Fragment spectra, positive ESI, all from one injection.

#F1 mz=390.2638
74.097: 13% (C4H12N+)
79.055: 7% (C6H7+)
136.112: 14% (C9H14N+)
164.107: 83% (C10H14NO+)
182.118: 35% (C10H16NO2+)
390.264: 100% (precursor)
The ion is C23H36NO4+. It comes off at 5.3 min.

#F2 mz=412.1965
57.071: 9% (C4H9+)
59.050: 3%
74.097: 100%
202.159: 34% (C14H20N+)
229.122: 4% (C15H17O2+)
257.117: 4%
317.137: 3%
331.153: 4%
377.159: 3%
The ion is C20H30NO8+. It comes off at 5.4 min.

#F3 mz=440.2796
57.071: 3% (C4H9+)
74.097: 35% (C4H12N+)
105.070: 1%
120.081: 1%
122.097: 2% (C8H12N+)
131.086: 2% (C10H11+)
145.101: 1%
159.081: 1%
174.128: 3% (C12H16N+)
175.135: 2%
192.138: 2% (C12H18NO+)
288.196: 10% (C18H26NO2+)
422.269: 5% (C27H36NO3+ (H2O lost))
440.280: 100% (precursor)
The ion is C27H38NO4+. It comes off at 5.5 min.

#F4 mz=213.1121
93.070: 7% (C7H9+)
107.086: 17% (C8H11+)
111.081: 7% (C7H11O+)
121.065: 7% (C8H9O+ (C3H8O3 lost))
125.096: 8% (C8H13O+ (C3H4O3 lost))
135.081: 100% (C9H11O+ (C2H6O3 lost))
139.075: 14% (C8H11O2+ (C3H6O2 lost))
153.091: 16% (C9H13O2+ (C2H4O2 lost))
157.101: 8%
163.075: 6% (C10H11O2+ (CH6O2 lost))
167.107: 5% (C10H15O2+ (CH2O2 lost))
171.117: 3%
181.086: 7% (C10H13O3+ (CH4O lost))
185.096: 8%
The ion is C11H17O4+. It comes off at 5.6 min.

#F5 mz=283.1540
69.034: 31% (C4H5O+)
83.086: 23% (C6H11+)
107.086: 50% (C8H11+)
111.081: 26% (C7H11O+)
113.060: 64% (C6H9O2+)
123.081: 24% (C8H11O+)
125.096: 24% (C8H13O+)
129.055: 23% (C6H9O3+)
163.112: 25% (C11H15O+)
181.086: 100% (C10H13O3+)
181.122: 40% (C11H17O2+)
205.122: 30% (C13H17O2+ (C2H6O3 lost))
207.102: 22% (C12H15O3+ (C3H8O2 lost))
223.132: 45%
The ion is C15H23O5+. It comes off at 5.7 min.

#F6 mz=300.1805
74.097: 15%
107.086: 20% (C8H11+)
111.081: 12% (C7H11O+)
113.060: 21% (C6H9O2+)
125.096: 13% (C8H13O+)
181.086: 52% (C10H13O3+)
181.122: 28% (C11H17O2+)
195.138: 11% (C12H19O2+)
205.122: 14% (C13H17O2+ (C2H9NO3 lost))
207.101: 16% (C12H15O3+ (C3H11NO2 lost))
223.133: 69% (C13H19O3+ (C2H7NO2 lost))
225.112: 43% (C12H17O4+ (C3H9NO lost))
265.143: 53% (C15H21O4+ (H2O + NH3 lost))
283.154: 100% (C15H23O5+ (NH3 lost))
The ion is C15H26NO5+. It comes off at 5.7 min.

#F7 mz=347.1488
74.097: 33%
157.102: 36% (C12H13+)
185.096: 37% (C13H13O+)
199.111: 40% (C14H15O+)
213.091: 40% (C14H13O2+)
213.128: 35% (C15H17O+)
227.107: 48% (C15H15O2+)
241.122: 57% (C16H17O2+)
255.138: 40% (C17H19O2+ (C2H4O4 lost))
269.117: 41% (C17H17O3+ (C2H6O3 lost))
283.132: 36%
287.128: 47% (C17H19O4+ (C2H4O2 lost))
301.143: 47% (C18H21O4+ (CH2O2 lost))
347.148: 100% (precursor)
The ion is C19H23O6+. It comes off at 5.9 min.

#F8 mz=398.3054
74.097: 31% (C4H12N+)
81.071: 4% (C6H9+)
91.055: 5% (C7H7+)
93.070: 5% (C7H9+)
105.070: 11% (C8H9+)
107.086: 4% (C8H11+)
119.086: 6% (C9H11+)
133.101: 5% (C10H13+)
145.101: 6% (C11H13+)
147.117: 5% (C11H15+)
162.128: 15% (C11H16N+)
250.179: 5%
380.294: 9% (C26H38NO+ (H2O lost))
398.305: 100% (precursor)
The ion is C26H40NO2+. It comes off at 6.0 min.

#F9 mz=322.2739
69.070: 100% (C5H9+)
74.097: 7% (C4H12N+)
84.081: 5% (C5H10N+)
98.060: 6% (C5H8NO+)
101.060: 50% (C5H9O2+)
116.071: 9% (C5H10NO2+)
118.086: 34% (C5H12NO2+)
130.086: 22% (C6H12NO2+)
184.133: 28% (C10H18NO2+)
186.149: 20% (C10H20NO2+)
198.149: 7% (C11H20NO2+)
252.196: 16% (C15H26NO2+ (C5H10 lost))
254.211: 31% (C15H28NO2+ (C5H8 lost))
322.274: 14% (precursor)
Ion C20H36NO2+, likely [M+H]+ of C20H35NO2; structure open. It comes off at 6.1 min.

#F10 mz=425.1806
57.034: 12% (C3H5O+)
59.050: 100% (C3H7O+)
74.097: 52%
105.070: 11% (C8H9+)
107.086: 11% (C8H11+)
109.065: 11% (C7H9O+)
117.091: 13% (C6H13O2+)
119.086: 12% (C9H11+)
157.101: 11% (C12H13+)
163.075: 11% (C10H11O2+)
185.096: 12% (C13H13O+)
187.112: 11% (C13H15O+)
199.112: 11% (C14H15O+)
273.112: 10% (C16H17O4+)
Ion C21H29O9+, likely [M+H]+ of C21H28O9; structure open. It comes off at 6.2 min.

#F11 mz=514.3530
57.071: 11% (C4H9+)
67.055: 7% (C5H7+)
69.034: 4% (C4H5O+)
74.097: 100% (C4H12N+)
79.055: 12% (C6H7+)
81.070: 8% (C6H9+)
93.070: 27% (C7H9+)
107.086: 17% (C8H11+)
119.086: 4% (C9H11+)
135.117: 9% (C10H15+)
136.113: 5% (C9H14N+)
217.756: 6%
496.342: 71% (C31H46NO4+ (H2O lost))
514.353: 24% (precursor)
The ion is C31H48NO5+. It comes off at 6.2 min.

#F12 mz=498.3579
67.055: 3% (C5H7+)
74.097: 10% (C4H12N+)
79.055: 5% (C6H7+)
81.070: 5% (C6H9+)
91.055: 2% (C7H7+)
93.070: 11% (C7H9+)
107.086: 8% (C8H11+)
135.117: 3% (C10H15+)
161.120: 3% (C11H15N+•)
162.128: 7% (C11H16N+)
190.159: 4% (C13H20N+)
286.216: 3% (C19H28NO+)
480.347: 17% (C31H46NO3+ (H2O lost))
498.358: 100% (precursor)
The ion is C31H48NO4+. It comes off at 6.5 min.

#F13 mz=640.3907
74.097: 20%
87.045: 11% (C4H7O2+)
89.060: 66% (C4H9O2+)
91.055: 6% (C7H7+)
93.070: 19% (C7H9+)
95.050: 4%
103.055: 3%
119.049: 3%
121.065: 100% (C8H9O+)
133.086: 28% (C6H13O3+)
147.081: 10% (C10H11O+)
165.091: 26% (C10H13O2+)
177.113: 5% (C8H17O4+)
209.118: 5% (C12H17O3+)
The ion is C30H58NO13+. Likely class: Phenol ethers. It comes off at 6.5 min.

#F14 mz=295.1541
107.086: 55% (C8H11+)
119.086: 60% (C9H11+)
147.081: 50% (C10H11O+)
147.117: 51% (C11H15+)
161.096: 53% (C11H13O+)
171.117: 48% (C13H15+)
175.076: 56% (C11H11O2+)
175.112: 80% (C12H15O+)
177.091: 72% (C11H13O2+)
189.092: 59% (C12H13O2+)
189.128: 57% (C13H17O+)
203.107: 100% (C13H15O2+ (C3H8O3 lost))
217.123: 86% (C14H17O2+ (C2H6O3 lost))
235.133: 79% (C14H19O3+ (C2H4O2 lost))
Ion C16H23O5+, likely [M+H]+ of C16H22O5; structure open. It comes off at 6.6 min.

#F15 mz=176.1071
120.089: 1%
158.097: 14% (C11H12N+ (H2O lost))
161.084: 23% (C10H11NO+•)
176.107: 100% (precursor)
Ion C11H14NO+, likely [M+H]+ of C11H13NO; structure open. It comes off at 6.6 min.
Ranked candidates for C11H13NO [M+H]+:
- P-Dimethylaminocinnamaldehyde, CN(C)c1ccc(C=CC=O)cc1 24%
- 2,4,7-trimethyl-1H-indol-6-ol, Cc1cc2c(C)cc(O)c(C)c2[nH]1 4%
- something else 72%

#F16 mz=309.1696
119.086: 51% (C9H11+)
157.101: 45% (C12H13+)
159.117: 45% (C12H15+)
161.096: 56% (C11H13O+)
175.075: 49% (C11H11O2+)
175.111: 50% (C12H15O+)
189.091: 66% (C12H13O2+)
189.127: 46% (C13H17O+)
193.086: 100% (C11H13O3+)
203.107: 61% (C13H15O2+)
217.123: 49% (C14H17O2+ (C3H8O3 lost))
231.101: 64% (C14H15O3+ (C3H10O2 lost))
231.139: 49% (C15H19O2+ (C2H6O3 lost))
277.144: 62% (C16H21O4+ (CH4O lost))
The ion is C17H25O5+. It comes off at 6.6 min.

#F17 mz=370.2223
57.071: 24% (C4H9+)
74.097: 100%
119.086: 4% (C9H11+)
145.101: 5% (C11H13+)
157.102: 4%
187.112: 10% (C13H15O+)
205.122: 11% (C13H17O2+)
215.107: 5%
233.117: 13%
251.128: 9% (C14H19O4+)
261.112: 5%
261.148: 6% (C16H21O3+)
275.128: 7% (C16H19O4+ (C3H13NO2 lost))
335.186: 59% (C19H27O5+ (H2O + NH3 lost))
The ion is C19H32NO6+. It comes off at 6.7 min.

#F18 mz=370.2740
74.097: 13% (C4H12N+)
93.070: 2% (C7H9+)
107.086: 2% (C8H11+)
112.112: 15% (C7H14N+)
119.086: 2% (C9H11+)
133.101: 2% (C10H13+)
138.128: 4% (C9H16N+)
145.101: 4% (C11H13+)
150.128: 2% (C10H16N+)
159.117: 2% (C12H15+)
164.144: 3% (C11H18N+)
178.159: 2% (C12H20N+)
180.175: 2% (C12H22N+)
370.274: 100% (precursor)
The ion is C24H36NO2+. It comes off at 6.8 min.

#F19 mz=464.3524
57.071: 10% (C4H9+)
74.097: 100% (C4H12N+)
81.071: 6% (C6H9+)
93.070: 10% (C7H9+)
95.050: 6% (C6H7O+)
95.086: 12% (C7H11+)
121.101: 6% (C9H13+)
150.092: 7% (C9H12NO+)
162.128: 7% (C11H16N+)
188.144: 7% (C13H18N+)
217.903: 11%
292.191: 6%
446.340: 7%
464.352: 57% (precursor)
Ion formula probably C31H46NO2+. It comes off at 6.8 min.

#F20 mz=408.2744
57.071: 3%
74.097: 30% (C4H12N+)
164.107: 100% (C10H14NO+)
196.133: 12% (C11H18NO2+)
292.153: 4%
376.248: 4% (C22H34NO4+ (CH4O lost))
408.271: 3% (precursor)
Ion formula probably C23H38NO5+. It comes off at 7.1 min.

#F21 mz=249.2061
57.071: 18% (C4H9+)
59.050: 100% (C3H7O+)
99.045: 14% (C5H7O2+)
109.065: 20% (C7H9O+)
119.086: 20% (C9H11+)
133.101: 19% (C10H13+)
161.096: 24%
175.075: 14%
175.112: 24%
189.091: 26%
189.127: 23%
203.107: 17%
203.143: 18%
231.139: 17%
Ion C13H29O4+, likely [M+H]+ of C13H28O4; structure open. Likely class: Organooxygen compounds. It comes off at 7.2 min.

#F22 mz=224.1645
136.076: 4% (C8H10NO+ (C5H12O lost))
150.091: 4%
152.107: 6% (C9H14NO+ (C4H8O lost))
163.099: 6%
164.107: 34% (C10H14NO+ (C3H8O lost))
178.122: 6% (C11H16NO+ (C2H6O lost))
206.154: 87% (C13H20NO+ (H2O lost))
224.164: 100% (precursor)
Ion C13H22NO2+, likely [M+H]+ of C13H21NO2; structure open. It comes off at 7.3 min.

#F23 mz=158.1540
55.935: 2%
57.071: 15% (C4H9+)
102.092: 48% (C5H12NO+ (C4H8 lost))
125.003: 2%
158.154: 100% (precursor)
Ion C9H20NO+, likely [M+H]+ of C9H19NO; structure open. It comes off at 7.3 min.

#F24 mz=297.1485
135.081: 7% (C9H11O+)
159.117: 7% (C12H15+)
163.112: 6% (C11H15O+)
177.091: 7% (C11H13O2+)
187.112: 6% (C13H15O+)
205.122: 6% (C13H17O2+ (C6H4O lost))
209.133: 10% (C16H17+ (C3H4O3 lost))
217.910: 7%
219.138: 7%
237.127: 100% (C17H17O+ (C2H4O2 lost))
251.143: 7%
269.154: 7% (C18H21O2+ (CO lost))
279.136: 14%
297.148: 19% (precursor)
The ion is C19H21O3+. It comes off at 7.5 min.

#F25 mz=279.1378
97.065: 100% (C6H9O+)
131.086: 12% (C10H11+)
145.101: 17% (C11H13+)
159.081: 13% (C11H11O+)
159.117: 14% (C12H15+)
173.096: 18% (C12H13O+)
173.133: 13%
187.112: 13% (C13H15O+ (C6H4O lost))
201.127: 12%
205.121: 12%
219.138: 15%
249.091: 16% (C17H13O2+ (C2H6 lost))
264.115: 13% (C18H16O2+•)
279.136: 31% (precursor)
Ion formula probably C19H19O2+. It comes off at 7.7 min.

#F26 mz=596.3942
57.071: 4% (C4H9+)
70.066: 2% (C4H8N+)
74.097: 21% (C4H12N+)
93.070: 2% (C7H9+)
119.086: 3% (C9H11+)
121.102: 2% (C9H13+)
133.101: 2% (C10H13+)
162.128: 4% (C11H16N+)
171.117: 2% (C13H15+)
520.344: 2% (C33H46NO4+ (C3H8O2 lost))
538.351: 2%
560.372: 6%
578.383: 35% (C36H52NO5+ (H2O lost))
596.395: 100% (precursor)
The ion is C36H54NO6+. It comes off at 7.9 min.

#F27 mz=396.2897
57.071: 10% (C4H9+)
74.097: 100% (C4H12N+)
81.070: 8% (C6H9+)
93.070: 21% (C7H9+)
94.066: 16% (C6H8N+)
96.081: 49% (C6H10N+)
107.086: 9% (C8H11+)
108.081: 9% (C7H10N+)
119.086: 8% (C9H11+)
121.065: 16% (C8H9O+)
121.101: 17% (C9H13+)
133.102: 9% (C10H13+)
136.076: 33% (C8H10NO+)
188.107: 12% (C12H14NO+)
The ion is C26H38NO2+. It comes off at 8.1 min.

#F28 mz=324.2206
55.055: 8% (C4H7+)
57.071: 11% (C4H9+)
67.055: 15% (C5H7+)
69.071: 20% (C5H9+)
70.066: 8% (C4H8N+)
81.070: 28% (C6H9+)
83.086: 10% (C6H11+)
95.086: 28% (C7H11+)
105.996: 16% (C2H4NO2S+)
109.102: 15% (C8H13+)
123.117: 7% (C9H15+)
124.006: 100% (C2H6NO3S+)
224.237: 16% (C15H30N+ (H4O4S lost))
306.210: 84% (C15H32NO3S+ (H2O lost))
Ion C15H34NO4S+, likely [M+H]+ of C15H33NO4S; structure open. Likely class: Organic sulfonic acids and derivatives. It comes off at 8.2 min.
Ranked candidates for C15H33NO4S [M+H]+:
- CCCCCCCCCCCCC(O)C(N)CS(=O)(=O)O (in silico) 16%
- something else 84%

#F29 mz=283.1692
83.050: 11% (C5H7O+)
97.065: 15% (C6H9O+)
187.111: 10% (C13H15O+ (C6H8O lost))
191.106: 9% (C12H15O2+ (C7H8 lost))
195.116: 7% (C15H15+ (C4H8O2 lost))
201.128: 27% (C14H17O+ (C5H6O lost))
217.921: 9%
223.113: 10% (C16H15O+ (C3H8O lost))
223.152: 9%
225.127: 14% (C16H17O+ (C3H6O lost))
237.163: 7% (C18H21+ (CH2O2 lost))
239.142: 8%
265.160: 11% (C19H21O+ (H2O lost))
283.169: 100% (precursor)
The ion is C19H23O2+. It comes off at 8.2 min.

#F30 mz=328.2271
68.050: 9% (C4H6N+)
74.097: 8% (C4H12N+)
91.055: 9% (C7H7+)
93.070: 14% (C7H9+)
96.045: 45% (C5H6NO+)
105.070: 12% (C8H9+)
107.086: 11% (C8H11+)
133.101: 9% (C10H13+)
145.101: 10% (C11H13+)
162.128: 25% (C11H16N+)
166.123: 9% (C10H16NO+)
188.107: 22% (C12H14NO+)
190.123: 99% (C12H16NO+)
328.227: 100% (precursor)
The ion is C21H30NO2+. It comes off at 8.3 min.

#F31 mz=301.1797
119.086: 23% (C9H11+)
145.102: 23% (C11H13+)
157.101: 24% (C12H13+)
171.117: 27% (C13H15+)
195.117: 22% (C15H15+)
197.133: 22% (C15H17+)
213.128: 22% (C15H17O+ (C4H8O2 lost))
237.163: 26%
240.232: 62%
241.122: 29% (C16H17O2+ (C3H8O lost))
241.160: 28% (C17H21O+ (C2H4O2 lost))
255.174: 23% (C18H23O+ (CH2O2 lost))
283.169: 78% (C19H23O2+ (H2O lost))
301.180: 100% (precursor)
The ion is C19H25O3+. It comes off at 8.4 min.

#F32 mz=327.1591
173.096: 15% (C12H13O+)
197.132: 11% (C15H17+)
211.112: 12% (C15H15O+)
225.128: 19% (C16H17O+)
235.111: 15%
239.106: 24% (C16H15O2+ (C4H8O2 lost))
240.115: 37% (C16H16O2+•)
249.127: 12%
253.122: 100% (C17H17O2+ (C3H6O2 lost))
267.138: 27% (C18H19O2+ (C2H4O2 lost))
295.061: 14%
295.133: 26% (C19H19O3+ (CH4O lost))
312.136: 26% (C19H20O4+•)
327.158: 50% (precursor)
The ion is C20H23O4+. It comes off at 8.4 min.

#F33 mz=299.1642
105.070: 14% (C8H9+)
157.101: 15% (C12H13+)
169.102: 16% (C13H13+)
175.112: 18% (C12H15O+)
183.117: 16% (C14H15+)
197.096: 16% (C14H13O+)
197.133: 15% (C15H17+)
211.147: 25%
225.127: 17% (C16H17O+ (C3H6O2 lost))
239.107: 15% (C16H15O2+ (C3H8O lost))
239.142: 31%
253.159: 69% (C18H21O+ (CH2O2 lost))
281.154: 25% (C19H21O2+ (H2O lost))
299.164: 100% (precursor)
The ion is C19H23O3+. It comes off at 8.6 min.

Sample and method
Source given for the study: environmental samples
Acquired on: Q Exactive HF
Preparation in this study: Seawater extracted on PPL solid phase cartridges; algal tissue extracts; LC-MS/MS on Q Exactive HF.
Extract: PPL solid phase extraction
Setting: kelp forest site 1
Material: seawater dissolved organic matter
Water position: Mid_water
Title: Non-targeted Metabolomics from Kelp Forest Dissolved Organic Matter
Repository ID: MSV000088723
